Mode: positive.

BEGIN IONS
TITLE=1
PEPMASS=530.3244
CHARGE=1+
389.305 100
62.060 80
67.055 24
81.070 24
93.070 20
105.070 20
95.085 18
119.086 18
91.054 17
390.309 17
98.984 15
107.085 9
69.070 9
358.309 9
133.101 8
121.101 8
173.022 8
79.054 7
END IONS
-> Level 3: LPE 22:4 | C27H48NO7P | [M+H]+. The chain is known only by its carbons and double bonds. Retention 6.5 min.
Peak formulas, by exact mass: 62.060 C2H8NO+ | 67.055 C5H7+ | 69.070 C5H9+ | 79.054 C6H7+ | 81.070 C6H9+ | 91.054 C7H7+ | 93.070 C7H9+ | 95.085 C7H11+ | 98.984 H4O4P+ | 105.070 C8H9+ | 107.085 C8H11+ | 119.086 C9H11+ | 121.101 C9H13+ | 133.101 C10H13+ | 358.309 C24H40NO+ | 389.305 C25H41O3+

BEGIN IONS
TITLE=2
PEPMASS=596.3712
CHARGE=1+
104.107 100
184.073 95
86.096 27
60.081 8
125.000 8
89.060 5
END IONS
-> LPC 24:6, C32H54NO7P, [M+H]+; lysophosphatidylcholine by its class-specific fragments. Retention 6.5 min.
Peak formulas, by exact mass: 60.081 C3H10N+ | 86.096 C5H12N+ | 104.107 C5H14NO+ | 125.000 C2H6O4P+ | 184.073 C5H15NO4P+

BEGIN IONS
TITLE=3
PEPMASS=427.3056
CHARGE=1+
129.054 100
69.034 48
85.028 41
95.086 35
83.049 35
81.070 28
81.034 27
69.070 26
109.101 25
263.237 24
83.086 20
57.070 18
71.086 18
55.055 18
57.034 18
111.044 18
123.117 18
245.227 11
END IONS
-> Ion formula C24H43O6+; adduct and structure open. Class: Fatty Acyls. Retention 6.5 min.
Peak formulas, by exact mass: 55.055 C4H7+ | 57.034 C3H5O+ | 57.070 C4H9+ | 69.034 C4H5O+ | 69.070 C5H9+ | 71.086 C5H11+ | 81.034 C5H5O+ | 81.070 C6H9+ | 83.049 C5H7O+ | 83.086 C6H11+ | 85.028 C4H5O2+ | 95.086 C7H11+ | 109.101 C8H13+ | 111.044 C6H7O2+ | 123.117 C9H15+ | 129.054 C6H9O3+ | 245.227 C18H29+ | 263.237 C18H31O+
Possible structures (probability): CCCCCC=CCC=CCCCCCCCC(=O)OC(CO)C1OCC(O)C1O as [M+H]+, p=0.09 | CCCCCCC(O)CC=CCCCCCCCC(=O)OC(CO)C1OCC(O)C1O as [M+H-H2O]+, p=0.04 | other, p=0.87

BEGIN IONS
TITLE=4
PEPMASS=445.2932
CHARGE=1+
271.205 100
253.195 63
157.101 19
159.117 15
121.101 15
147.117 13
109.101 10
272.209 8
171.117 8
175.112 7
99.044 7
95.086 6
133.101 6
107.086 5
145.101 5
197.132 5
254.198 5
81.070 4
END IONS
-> Ion formula C27H41O5+; adduct and structure open. Class: Steroids and steroid derivatives. Retention 6.5 min.
Peak formulas, by exact mass: 81.070 C6H9+ | 95.086 C7H11+ | 99.044 C5H7O2+ | 107.086 C8H11+ | 109.101 C8H13+ | 121.101 C9H13+ | 133.101 C10H13+ | 145.101 C11H13+ | 147.117 C11H15+ | 157.101 C12H13+ | 159.117 C12H15+ | 171.117 C13H15+ | 175.112 C12H15O+ | 197.132 C15H17+ | 253.195 C19H25+ | 271.205 C19H27O+

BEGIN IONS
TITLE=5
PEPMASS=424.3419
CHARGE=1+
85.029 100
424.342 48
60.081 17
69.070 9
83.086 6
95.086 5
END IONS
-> Ion formula C25H46NO4+; adduct and structure open. Retention 6.5 min.
Peak formulas, by exact mass: 60.081 C3H10N+ | 69.070 C5H9+ | 83.086 C6H11+ | 85.029 C4H5O2+ | 95.086 C7H11+ | 424.342 C25H46NO4+ precursor

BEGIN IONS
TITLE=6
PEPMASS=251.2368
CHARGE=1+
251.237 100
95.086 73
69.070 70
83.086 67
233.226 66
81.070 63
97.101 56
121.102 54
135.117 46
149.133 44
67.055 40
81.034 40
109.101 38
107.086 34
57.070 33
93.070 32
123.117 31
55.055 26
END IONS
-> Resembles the [M+H-H2O]+ spectrum of FA 18:1 (m/z 265.2526); the precursor differs by -CH2. Ion formula C17H31O+. Retention 6.5 min.
Peak formulas, by exact mass: 55.055 C4H7+ | 57.070 C4H9+ | 67.055 C5H7+ | 69.070 C5H9+ | 81.070 C6H9+ | 83.086 C6H11+ | 93.070 C7H9+ | 95.086 C7H11+ | 97.101 C7H13+ | 107.086 C8H11+ | 109.101 C8H13+ | 121.102 C9H13+ | 123.117 C9H15+ | 135.117 C10H15+ | 149.133 C11H17+ | 233.226 C17H29+ | 251.237 C17H31O+ precursor

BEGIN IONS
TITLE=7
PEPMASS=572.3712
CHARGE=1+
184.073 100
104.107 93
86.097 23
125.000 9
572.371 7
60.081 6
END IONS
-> Fragments are those of a lysophosphatidylcholine. Mass fits LPC 22:4, C30H54NO7P, as [M+H]+. Retention 6.5 min.
Peak formulas, by exact mass: 60.081 C3H10N+ | 86.097 C5H12N+ | 104.107 C5H14NO+ | 125.000 C2H6O4P+ | 184.073 C5H15NO4P+ | 572.371 C30H55NO7P+ precursor

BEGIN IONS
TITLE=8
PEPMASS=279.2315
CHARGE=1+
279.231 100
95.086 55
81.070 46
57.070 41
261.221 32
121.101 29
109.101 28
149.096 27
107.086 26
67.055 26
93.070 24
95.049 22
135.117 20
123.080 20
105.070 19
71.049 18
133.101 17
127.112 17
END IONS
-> Ion formula C18H31O2+; adduct and structure open. Class: Fatty Acyls. Retention 6.5 min.
Peak formulas, by exact mass: 57.070 C4H9+ | 67.055 C5H7+ | 71.049 C4H7O+ | 81.070 C6H9+ | 93.070 C7H9+ | 95.049 C6H7O+ | 95.086 C7H11+ | 105.070 C8H9+ | 107.086 C8H11+ | 109.101 C8H13+ | 121.101 C9H13+ | 123.080 C8H11O+ | 127.112 C8H15O+ | 133.101 C10H13+ | 135.117 C10H15+ | 149.096 C10H13O+ | 261.221 C18H29O+ | 279.231 C18H31O2+ precursor

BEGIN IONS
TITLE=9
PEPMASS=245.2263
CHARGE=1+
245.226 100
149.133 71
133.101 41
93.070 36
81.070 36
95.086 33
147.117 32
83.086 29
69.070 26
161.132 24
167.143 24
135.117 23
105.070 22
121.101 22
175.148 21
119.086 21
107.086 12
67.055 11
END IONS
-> Ion formula C18H29+; adduct and structure open. Retention 6.5 min.
Peak formulas, by exact mass: 67.055 C5H7+ | 69.070 C5H9+ | 81.070 C6H9+ | 83.086 C6H11+ | 93.070 C7H9+ | 95.086 C7H11+ | 105.070 C8H9+ | 107.086 C8H11+ | 119.086 C9H11+ | 121.101 C9H13+ | 133.101 C10H13+ | 135.117 C10H15+ | 147.117 C11H15+ | 149.133 C11H17+ | 161.132 C12H17+ | 175.148 C13H19+ | 245.226 C18H29+ precursor

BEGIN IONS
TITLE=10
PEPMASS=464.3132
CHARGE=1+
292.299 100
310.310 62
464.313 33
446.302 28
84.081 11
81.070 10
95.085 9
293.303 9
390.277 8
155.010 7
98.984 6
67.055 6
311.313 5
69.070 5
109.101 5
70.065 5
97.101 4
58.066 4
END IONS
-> Likely formula C23H46NO6P ([M+H]+, ion C23H47NO6P+). Class: Glycerophospholipids. Retention 6.5 min.
Peak formulas, by exact mass: 58.066 C3H8N+ | 67.055 C5H7+ | 69.070 C5H9+ | 70.065 C4H8N+ | 81.070 C6H9+ | 84.081 C5H10N+ | 95.085 C7H11+ | 97.101 C7H13+ | 98.984 H4O4P+ | 109.101 C8H13+ | 155.010 C3H8O5P+ | 292.299 C20H38N+ | 310.310 C20H40NO+ | 390.277 C20H41NO4P+ | 446.302 C23H45NO5P+ | 464.313 C23H47NO6P+ precursor
Possible structures for C23H46NO6P [M+H]+ (probability): CCCCCC=CCC=CCCCCCCCCNCCOP(=O)(O)OCC(O)CO (in silico), p=0.13 | other, p=0.87

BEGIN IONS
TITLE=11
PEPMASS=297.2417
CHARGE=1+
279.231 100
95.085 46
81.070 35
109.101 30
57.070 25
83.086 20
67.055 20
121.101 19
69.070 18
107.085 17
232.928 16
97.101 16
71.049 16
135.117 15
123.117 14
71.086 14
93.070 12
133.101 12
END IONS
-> Ion formula C18H33O3+; adduct and structure open. Retention 6.6 min.
Peak formulas, by exact mass: 57.070 C4H9+ | 67.055 C5H7+ | 69.070 C5H9+ | 71.049 C4H7O+ | 71.086 C5H11+ | 81.070 C6H9+ | 83.086 C6H11+ | 93.070 C7H9+ | 95.085 C7H11+ | 97.101 C7H13+ | 107.085 C8H11+ | 109.101 C8H13+ | 121.101 C9H13+ | 123.117 C9H15+ | 133.101 C10H13+ | 135.117 C10H15+ | 279.231 C18H31O2+

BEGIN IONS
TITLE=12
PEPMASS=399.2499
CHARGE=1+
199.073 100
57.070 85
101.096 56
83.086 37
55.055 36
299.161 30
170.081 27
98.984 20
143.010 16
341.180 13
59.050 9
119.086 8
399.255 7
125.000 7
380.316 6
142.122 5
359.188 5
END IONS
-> C18H39O7P, seen as [M+H]+; assigned to Tri(butoxyethyl)phosphate, CCCCOCCOP(=O)(OCCOCCCC)OCCOCCCC. Class: Organic phosphoric acids and derivatives. Retention 6.6 min.
Peak formulas, by exact mass: 55.055 C4H7+ | 57.070 C4H9+ from *CCCC | 59.050 C3H7O+ | 83.086 C6H11+ | 98.984 H4O4P+ | 101.096 C6H13O+ from *CCOCCCC | 119.086 C9H11+ | 125.000 C2H6O4P+ | 143.010 C2H8O5P+ | 199.073 C6H16O5P+ | 299.161 C12H28O6P+ from *OP(=O)(OCCOCCCC)OCCOCCCC | 399.255 C18H40O7P+ precursor
Possible structures for C18H39O7P [M+H]+ (probability): Tri(butoxyethyl)phosphate, CCCCOCCOP(=O)(OCCOCCCC)OCCOCCCC, p=0.95 | other, p=0.05

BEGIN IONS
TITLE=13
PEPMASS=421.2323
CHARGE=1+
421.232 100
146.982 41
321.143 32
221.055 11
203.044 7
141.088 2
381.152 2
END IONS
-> Likely formula C18H39O7P ([M+Na]+, ion C18H39NaO7P+). Class: Organic phosphoric acids and derivatives. Retention 6.6 min.
Peak formulas, by exact mass: 141.088 C6H14NaO2+ | 146.982 C2H5NaO4P+ | 203.044 C6H13NaO4P+ | 221.055 C6H15NaO5P+ | 321.143 C12H27NaO6P+ | 421.232 C18H39NaO7P+ precursor
Possible structures for C18H39O7P [M+Na]+ (probability): Tri(butoxyethyl)phosphate, CCCCOCCOP(=O)(OCCOCCCC)OCCOCCCC, p=0.17 | other, p=0.83

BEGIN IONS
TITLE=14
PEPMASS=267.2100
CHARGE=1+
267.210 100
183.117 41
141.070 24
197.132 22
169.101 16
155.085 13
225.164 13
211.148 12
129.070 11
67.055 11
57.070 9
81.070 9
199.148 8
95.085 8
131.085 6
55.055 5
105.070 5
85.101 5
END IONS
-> Ion formula C20H27+; adduct and structure open. Retention 6.6 min.
Peak formulas, by exact mass: 55.055 C4H7+ | 57.070 C4H9+ | 67.055 C5H7+ | 81.070 C6H9+ | 85.101 C6H13+ | 95.085 C7H11+ | 105.070 C8H9+ | 129.070 C10H9+ | 131.085 C10H11+ | 141.070 C11H9+ | 155.085 C12H11+ | 169.101 C13H13+ | 183.117 C14H15+ | 197.132 C15H17+ | 199.148 C15H19+ | 211.148 C16H19+ | 225.164 C17H21+ | 267.210 C20H27+ precursor

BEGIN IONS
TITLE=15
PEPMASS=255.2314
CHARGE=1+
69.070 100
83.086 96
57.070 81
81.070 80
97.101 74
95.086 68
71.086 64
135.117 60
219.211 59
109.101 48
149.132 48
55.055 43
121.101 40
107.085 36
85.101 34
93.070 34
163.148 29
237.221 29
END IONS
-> Ion formula C16H31O2+; adduct and structure open. Class: Fatty Acyls. Retention 6.6 min.
Peak formulas, by exact mass: 55.055 C4H7+ | 57.070 C4H9+ | 69.070 C5H9+ | 71.086 C5H11+ | 81.070 C6H9+ | 83.086 C6H11+ | 85.101 C6H13+ | 93.070 C7H9+ | 95.086 C7H11+ | 97.101 C7H13+ | 107.085 C8H11+ | 109.101 C8H13+ | 121.101 C9H13+ | 135.117 C10H15+ | 219.211 C16H27+ | 237.221 C16H29O+

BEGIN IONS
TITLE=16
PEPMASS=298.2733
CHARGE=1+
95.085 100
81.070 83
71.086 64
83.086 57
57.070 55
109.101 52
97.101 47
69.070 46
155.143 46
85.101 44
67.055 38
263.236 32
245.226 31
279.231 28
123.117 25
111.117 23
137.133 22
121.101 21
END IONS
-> Ion formula C18H36NO2+; adduct and structure open. Retention 6.7 min.
Peak formulas, by exact mass: 57.070 C4H9+ | 67.055 C5H7+ | 69.070 C5H9+ | 71.086 C5H11+ | 81.070 C6H9+ | 83.086 C6H11+ | 85.101 C6H13+ | 95.085 C7H11+ | 97.101 C7H13+ | 109.101 C8H13+ | 111.117 C8H15+ | 121.101 C9H13+ | 123.117 C9H15+ | 137.133 C10H17+ | 155.143 C10H19O+ | 245.226 C18H29+ | 263.236 C18H31O+

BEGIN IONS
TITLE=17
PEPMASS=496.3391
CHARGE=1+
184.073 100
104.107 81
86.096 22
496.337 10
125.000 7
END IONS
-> lysophosphatidylcholine; LPC 16:0; C24H50NO7P; [M+H]+. Retention 6.7 min.
Peak formulas, by exact mass: 86.096 C5H12N+ | 104.107 C5H14NO+ | 125.000 C2H6O4P+ | 184.073 C5H15NO4P+ | 496.337 C24H51NO7P+ precursor

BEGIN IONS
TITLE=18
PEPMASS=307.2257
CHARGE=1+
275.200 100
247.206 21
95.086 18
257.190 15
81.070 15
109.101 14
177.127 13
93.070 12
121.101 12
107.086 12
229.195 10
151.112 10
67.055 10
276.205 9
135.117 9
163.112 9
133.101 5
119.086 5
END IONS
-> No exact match. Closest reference: FA 18:2;O3 ([M+H-2H2O]+ 293.2111), shifted by +14.0157 (+CH2). That gives C19H31O3+. Reads as one more CH2 (methylated form or homolog). The scaffold is a hypothesis. Retention 6.7 min.
Peak formulas, by exact mass: 67.055 C5H7+ | 81.070 C6H9+ | 93.070 C7H9+ | 95.086 C7H11+ | 107.086 C8H11+ | 109.101 C8H13+ | 119.086 C9H11+ | 121.101 C9H13+ | 133.101 C10H13+ | 135.117 C10H15+ | 151.112 C10H15O+ | 163.112 C11H15O+ | 177.127 C12H17O+ | 229.195 C17H25+ | 247.206 C17H27O+ | 257.190 C18H25O+ | 275.200 C18H27O2+

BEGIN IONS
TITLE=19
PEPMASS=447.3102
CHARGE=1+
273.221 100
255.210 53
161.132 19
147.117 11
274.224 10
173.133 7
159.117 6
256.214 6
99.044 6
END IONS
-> Ion formula C27H43O5+; adduct and structure open. Retention 6.7 min.
Peak formulas, by exact mass: 99.044 C5H7O2+ | 147.117 C11H15+ | 159.117 C12H15+ | 161.132 C12H17+ | 173.133 C13H17+ | 255.210 C19H27+ | 273.221 C19H29O+

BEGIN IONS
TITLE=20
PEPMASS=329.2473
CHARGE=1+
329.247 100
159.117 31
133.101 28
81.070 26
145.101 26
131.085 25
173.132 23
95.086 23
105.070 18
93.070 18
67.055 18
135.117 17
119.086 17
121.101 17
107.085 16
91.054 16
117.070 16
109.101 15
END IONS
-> Ion formula C22H33O2+; adduct and structure open. Retention 6.7 min.
Peak formulas, by exact mass: 67.055 C5H7+ | 81.070 C6H9+ | 91.054 C7H7+ | 93.070 C7H9+ | 95.086 C7H11+ | 105.070 C8H9+ | 107.085 C8H11+ | 109.101 C8H13+ | 117.070 C9H9+ | 119.086 C9H11+ | 121.101 C9H13+ | 131.085 C10H11+ | 133.101 C10H13+ | 135.117 C10H15+ | 145.101 C11H13+ | 159.117 C12H15+ | 173.132 C13H17+ | 329.247 C22H33O2+ precursor

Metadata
Organism: Mus musculus
Mass spectrometer: Q Exactive
Study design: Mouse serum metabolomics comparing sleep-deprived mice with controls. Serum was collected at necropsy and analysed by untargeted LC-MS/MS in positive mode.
This injection: strain: C57BL/6N; treatment: control (no sleep deprivation); method: C18 reverse phase, positive mode, Q Exactive; health: healthy; material: serum; extract: methanol-water (4:1)
Title: ONR Primary - plasma
Accession: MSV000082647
